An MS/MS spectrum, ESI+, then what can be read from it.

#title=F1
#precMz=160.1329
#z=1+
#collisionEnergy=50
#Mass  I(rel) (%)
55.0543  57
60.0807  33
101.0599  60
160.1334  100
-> The ion is C8H18NO2+. Estimated probability 1.00. tR 321 s.
Assigned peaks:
160.1334: C8H18NO2+ precursor
101.0599: C5H9O2+ (loss of C3H9N)
60.0807: C3H10N+
55.0543: C4H7+

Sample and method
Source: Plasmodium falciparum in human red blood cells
MS platform: Thermo Orbitrap Exploris 240
Health: infected
Strain: PfD7-GFP
Time: 8 h
Material: red blood cells
Dose: 41 µM
Sample: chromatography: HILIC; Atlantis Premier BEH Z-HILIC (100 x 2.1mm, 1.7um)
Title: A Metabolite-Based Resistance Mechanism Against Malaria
